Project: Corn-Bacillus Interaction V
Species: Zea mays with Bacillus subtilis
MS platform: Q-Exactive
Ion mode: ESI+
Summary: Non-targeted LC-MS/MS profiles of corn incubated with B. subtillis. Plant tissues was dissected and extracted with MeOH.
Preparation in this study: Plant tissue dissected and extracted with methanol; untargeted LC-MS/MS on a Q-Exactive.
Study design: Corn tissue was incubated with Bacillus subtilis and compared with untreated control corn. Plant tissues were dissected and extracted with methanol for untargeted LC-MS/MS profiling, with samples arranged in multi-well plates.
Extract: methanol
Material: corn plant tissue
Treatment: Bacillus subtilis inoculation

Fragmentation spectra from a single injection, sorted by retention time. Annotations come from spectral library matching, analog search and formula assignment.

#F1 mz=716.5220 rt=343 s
79.0545 8 C6H7+
81.0701 40 C6H9+
83.0857 16 C6H11+
85.1014 12 C6H13+
93.0700 9 C7H9+
95.0856 44 C7H11+
97.1013 9 C7H13+
107.0857 8 C8H11+
109.1013 23 C8H13+
117.0924 6
121.1014 8 C9H13+
123.1169 14 C9H15+
133.1014 6 C10H13+
135.1169 6 C10H15+
137.1326 6 C10H17+
306.2782 7 C20H36NO+
575.5038 100 C37H67O4+
576.5074 50
577.5164 24 C37H69O4+
589.5200 6 C38H69O4+
600.5081 10
601.5134 10
ID: Fragments are those of a phosphatidylethanolamine. Mass fits PE 34:2, C39H74NO8P, as [M+H]+.

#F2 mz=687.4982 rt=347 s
81.0701 41 C6H9+
83.0857 15 C6H11+
85.1013 14 C6H13+
89.0598 9
91.0542 7 C7H7+
93.0700 9 C7H9+
95.0856 52 C7H11+
97.1013 11 C7H13+
102.0676 6
107.0867 8
109.1012 27 C8H13+
112.9999 9 CH6O4P+
117.0910 6 C6H13O2+
121.1026 8
123.1168 12 C9H15+
169.0261 18 C4H10O5P+
263.2367 7 C18H31O+
313.2729 7 C19H37O3+
447.3477 9 C28H47O4+
575.5033 100 C37H67O4+
576.5074 48
577.5146 13
ID: C38H72O8P+; most likely C38H71O8P as [M+H]+. No structure assigned.
Ranked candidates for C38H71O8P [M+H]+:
  CCCCCC=CCC=CCCCCCCCC(=O)OC(COC(=O)CCCCCCCCCCCCCCC)COP(=O)(O)OC, p=0.30
  CCCCCC=CCC=CCCCCCCCC(=O)OCC(COP(=O)(O)OC)OC(=O)CCCCCCCCCCCCCCC (in silico), p=0.05
  something else, p=0.65

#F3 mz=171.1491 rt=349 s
83.0865 13 C6H11+ (C3H8N2O lost)
88.0760 1
89.0710 76 C3H9N2O+ (C6H10 lost)
90.0751 4
100.1120 10 C6H14N+ (C3H5NO lost)
128.1447 2
130.0535 1
130.0629 4
131.9311 1
171.1493 100 precursor
ID: C9H19N2O+; most likely C9H18N2O as [M+H]+. No structure assigned.
Ranked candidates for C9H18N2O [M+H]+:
  1-Cyclohexyl-3-ethylurea, CCNC(=O)NC1CCCCC1, p=0.23
  2-amino-N-cyclohexylpropanamide, CC(N)C(=O)NC1CCCCC1, p=0.07
  something else, p=0.70

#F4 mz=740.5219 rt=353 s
79.0552 12 C6H7+
81.0701 53 C6H9+
83.0865 16 C6H11+
93.0700 16 C7H9+
95.0856 53 C7H11+
107.0871 12
109.1012 31 C8H13+
121.1014 14 C9H13+
123.1171 18 C9H15+
133.1027 9
135.1181 9
137.1340 9
184.0735 20 C5H15NO4P+
263.2408 13
306.2783 53 C20H36NO+
307.2830 16
337.2737 19 C21H37O3+
551.5016 22 C35H67O4+
552.5163 10 C38H66NO+
599.5037 100 C39H67O4+
600.5078 51
601.5117 19
ID: The ion is C41H75NO8P+.

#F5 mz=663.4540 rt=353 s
147.1169 2
251.0466 2
307.1094 2
327.0776 37 C18H16O4P+
328.0809 7
383.1407 58 C22H24O4P+
384.1440 15
385.1470 1
439.2031 71 C26H32O4P+
440.2066 23
441.2089 2
495.2657 100 C30H40O4P+
496.2690 36
497.2723 4
551.3282 63 C34H48O4P+
552.3315 28
553.3343 4
607.3909 40 C38H56O4P+ (C4H8 lost)
608.3942 21
609.3970 3
663.4540 8 precursor
ID: C42H63O4P, seen as [M+H]+. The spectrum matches Tris(2,4-di-tert-butylphenyl)phosphate, CC(C)(C)c1ccc(OP(=O)(Oc2ccc(C(C)(C)C)cc2C(C)(C)C)Oc2ccc(C(C)(C)C)cc2C(C)(C)C)c(C(C)(C)C)c1 (MSI level 2).

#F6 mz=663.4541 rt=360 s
87.0440 2
251.0464 1
327.0778 22 C18H16O4P+
328.0815 4
383.1409 39 C22H24O4P+
384.1442 10
385.1482 1
439.2032 55 C26H32O4P+
440.2067 18
441.2117 2
447.3484 1
495.2660 100 C30H40O4P+
496.2691 36
497.2717 5
551.3285 73 C34H48O4P+
552.3318 31
553.3352 5
607.3911 49 C38H56O4P+ (C4H8 lost)
608.3949 24
609.3979 4
663.4529 10 precursor
ID: [M+H]+ of Tris(2,4-di-tert-butylphenyl)phosphate (C42H63O4P); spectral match. CC(C)(C)c1ccc(OP(=O)(Oc2ccc(C(C)(C)C)cc2C(C)(C)C)Oc2ccc(C(C)(C)C)cc2C(C)(C)C)c(C(C)(C)C)c1

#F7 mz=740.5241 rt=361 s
79.0549 10 C6H7+
81.0701 59 C6H9+
83.0865 15 C6H11+
93.0699 20 C7H9+
95.0857 58 C7H11+
97.1022 14
107.0865 6 C8H11+
109.1012 37 C8H13+
117.0922 12
121.1026 14
123.1180 17
124.0821 14
135.1182 6
147.1186 11
184.0737 20 C5H15NO4P+
306.2787 62 C20H36NO+
307.2874 14
337.2734 25 C21H37O3+
551.5040 21 C35H67O4+
599.5039 100 C39H67O4+
600.5065 45
601.5261 14
ID: The ion is C41H75NO8P+.

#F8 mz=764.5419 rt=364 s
80.0554 20
81.0700 44 C6H9+
83.0857 28 C6H11+
85.1022 21
87.0449 19 C4H7O2+
89.0602 12
93.0705 10 C7H9+
95.0866 51
97.1021 9 C7H13+
101.0710 57
102.0676 35
109.1024 24
115.0765 9
117.0925 24
124.0824 22
133.0875 18
134.9834 20 C3H4O4P+
165.0926 9
190.1208 13
575.5039 100 C37H67O4+
576.5072 42
577.5199 62 C37H69O4+
ID: PG 34:2, C40H75O10P, [M+NH4]+; phosphatidylglycerol (or its isomer BMP) by its class-specific fragments.

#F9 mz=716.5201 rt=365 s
79.0548 6 C6H7+
81.0700 50 C6H9+
83.0857 22 C6H11+
85.1021 10 C6H13+
93.0707 11 C7H9+
95.0856 46 C7H11+
97.1018 11 C7H13+
102.0684 9
109.1012 28 C8H13+
117.0922 12
121.1024 13
123.1181 13
124.0821 11
575.5041 100 C37H67O4+
576.5081 44
577.5168 24 C37H69O4+
589.5188 19 C38H69O4+
600.5035 20
601.5171 38
602.5347 13
603.5402 10
604.5488 11
ID: PE 34:2, C39H74NO8P, [M+H]+; phosphatidylethanolamine by its class-specific fragments.

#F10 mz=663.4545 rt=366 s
80.0553 5
102.0684 4
117.0923 7
124.0817 5
146.0956 4
168.1093 4
190.1208 3
327.0783 29 C18H16O4P+
328.0861 6
383.1407 43 C22H24O4P+
384.1437 9
439.2035 55 C26H32O4P+
440.2069 17
495.2660 100 C30H40O4P+
496.2690 36
497.2779 4
551.3284 70 C34H48O4P+
552.3311 27
553.3423 4
607.3917 41 C38H56O4P+ (C4H8 lost)
608.3955 20
663.4568 7 precursor
ID: [M+H]+, C42H63O4P, CC(C)(C)c1ccc(OP(=O)(Oc2ccc(C(C)(C)C)cc2C(C)(C)C)Oc2ccc(C(C)(C)C)cc2C(C)(C)C)c(C(C)(C)C)c1, Tris(2,4-di-tert-butylphenyl)phosphate [level 2]

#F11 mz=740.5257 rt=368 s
79.0549 8 C6H7+
81.0701 43 C6H9+
87.0447 9 C4H7O2+
93.0704 15 C7H9+
95.0856 59 C7H11+
102.0675 26
107.0863 8 C8H11+
109.1013 31 C8H13+
117.0921 20
121.1026 18
123.1180 17
146.0957 16 C10H12N+
184.0756 18 C12H10NO+
306.2786 52 C20H36NO+
307.2842 9
317.2508 8
337.2807 25
551.5038 31 C35H67O4+
552.5151 15 C38H66NO+
599.5036 100 C39H67O4+
600.5061 53
601.5230 9 C39H69O4+
ID: The ion is C41H75NO8P+.

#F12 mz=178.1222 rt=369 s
88.0216 5
91.0543 14 C7H7+ (C4H9NO lost)
92.0582 1
95.0612 4
96.0564 1
96.0814 1
97.0770 2
110.0724 1
119.0492 50 C8H7O+ (C3H9N lost)
120.0542 5
121.0660 1
136.0882 3
137.0821 13
137.1089 1
138.0676 1
138.1025 4
150.0554 5
150.1039 1
154.0989 1
161.1095 1
162.1036 1
178.1224 100 precursor
ID: The ion is C11H16NO+.

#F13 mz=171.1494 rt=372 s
83.0857 12 C6H11+ (C3H8N2O lost)
89.0710 81 C3H9N2O+ (C6H10 lost)
89.9752 1
90.0749 2
100.1123 11 C6H14N+ (C3H5NO lost)
102.8549 1
128.1437 1
129.9890 4
130.0627 4
171.1493 100 precursor
ID: C9H19N2O+; most likely C9H18N2O as [M+H]+. No structure assigned.
Ranked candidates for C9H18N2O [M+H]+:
  1-Cyclohexyl-3-ethylurea, CCNC(=O)NC1CCCCC1, p=0.23
  2-amino-N-cyclohexylpropanamide, CC(N)C(=O)NC1CCCCC1, p=0.07
  something else, p=0.70

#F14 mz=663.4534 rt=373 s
80.0545 13
87.0448 7
89.0601 5
102.0678 13
117.0912 14
124.0806 12
133.0871 6
146.0941 13
168.1088 9
190.1229 7
327.0778 22 C18H16O4P+
383.1404 43 C22H24O4P+
384.1521 10
439.2037 58 C26H32O4P+
440.2082 18
495.2661 100 C30H40O4P+
496.2693 39
551.3282 60 C34H48O4P+
552.3322 29
607.3907 36 C38H56O4P+ (C4H8 lost)
608.3912 16
663.4525 18 precursor
ID: C42H63O4P, [M+H]+: Tris(2,4-di-tert-butylphenyl)phosphate or an isomer (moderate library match). CC(C)(C)c1ccc(OP(=O)(Oc2ccc(C(C)(C)C)cc2C(C)(C)C)Oc2ccc(C(C)(C)C)cc2C(C)(C)C)c(C(C)(C)C)c1

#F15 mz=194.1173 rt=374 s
89.0597 6
107.0502 3
111.0926 1
125.0828 1
126.0671 1
133.0876 1
135.0441 58 C8H7O2+ (C3H9N lost)
135.0930 1
136.0477 6
136.0791 1
136.0869 5
136.1133 1
149.0609 1
150.0562 1
150.1039 1
151.0992 2
152.0834 1
152.1201 3
153.1148 1
178.0513 1
178.0985 1
194.1174 100 precursor
ID: The ion is C11H16NO2+.

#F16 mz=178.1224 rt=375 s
88.0217 4
91.0543 16 C7H7+ (C4H9NO lost)
92.0582 1
95.0614 2
96.0564 1
96.0813 1
97.0771 2
119.0492 52 C8H7O+ (C3H9N lost)
120.0540 6
121.0662 1
121.0768 1
136.0885 2
137.0822 10
137.1089 2
138.0672 1
138.0936 1
138.1041 3
150.0552 4
161.0844 1
161.1096 2
162.1048 2
178.1224 100 precursor
ID: The ion is C11H16NO+.

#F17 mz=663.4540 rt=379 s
80.0546 5
102.0688 6
117.0911 7
124.0821 4
146.0958 5
168.1094 5
289.1036 8
327.0782 8 C18H16O4P+
345.1612 12
383.1415 14 C22H24O4P+
384.1518 4
439.2029 34 C26H32O4P+
440.2064 9
495.2655 60 C30H40O4P+
496.2689 24
551.3282 100 C34H48O4P+
552.3320 44
553.3345 6
607.3912 66 C38H56O4P+ (C4H8 lost)
608.3946 33
609.3950 5
663.4533 52 precursor
ID: Level 2: Tris(2,4-di-tert-butylphenyl)phosphate | C42H63O4P | [M+H]+ | CC(C)(C)c1ccc(OP(=O)(Oc2ccc(C(C)(C)C)cc2C(C)(C)C)Oc2ccc(C(C)(C)C)cc2C(C)(C)C)c(C(C)(C)C)c1

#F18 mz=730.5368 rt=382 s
81.0701 39 C6H9+
83.0857 13 C6H11+
93.0699 13 C7H9+
95.0855 40 C7H11+
97.1013 10 C7H13+
107.0856 9 C8H11+
109.1013 21 C8H13+
121.1012 16 C9H13+
123.1169 11 C9H15+
134.9818 14
135.1170 11 C10H15+
156.9639 16
169.0261 17 C4H10O5P+
301.2114 10
453.2365 9
475.2195 14
575.5031 31 C37H67O4+
600.5076 18
601.5183 100 C39H69O4+
602.5224 50
603.5320 20 C39H71O4+
619.4700 14 C34H68O7P+
ID: The ion is C40H77NO8P+.

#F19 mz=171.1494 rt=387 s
83.0856 9 C6H11+ (C3H8N2O lost)
84.0893 1
85.0769 1
89.0710 85 C3H9N2O+ (C6H10 lost)
90.0694 1
90.0748 3
90.9774 2
100.1120 20 C6H14N+ (C3H5NO lost)
101.1164 1
128.1448 2
129.9875 8
130.0629 5
146.0712 1
171.1491 100 precursor
ID: C9H19N2O+; most likely C9H18N2O as [M+H]+. No structure assigned.
Ranked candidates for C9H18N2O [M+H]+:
  1-Cyclohexyl-3-ethylurea, CCNC(=O)NC1CCCCC1, p=0.23
  2-amino-N-cyclohexylpropanamide, CC(N)C(=O)NC1CCCCC1, p=0.07
  something else, p=0.70

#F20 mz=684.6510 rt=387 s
81.0700 9 C6H9+
83.0856 7 C6H11+
86.0601 15 C4H8NO+
95.0855 11 C7H11+
97.1012 7 C7H13+
109.1013 6 C8H13+
134.9818 7
252.2685 11 C17H34N+
254.2846 7 C17H36N+
264.2682 61 C18H34N+
265.2548 9
265.2778 11
270.2787 8 C17H36NO+
282.2785 100 C18H36NO+
283.2819 21
300.2890 30 C18H38NO2+
301.2921 8
648.6287 14 C42H82NO3+ (2 H2O lost)
649.6325 9
666.6395 78 C42H84NO4+ (H2O lost)
667.6425 44
668.6472 8
ID: C42H86NO5+; most likely C42H85NO5 as [M+H]+. No structure assigned.
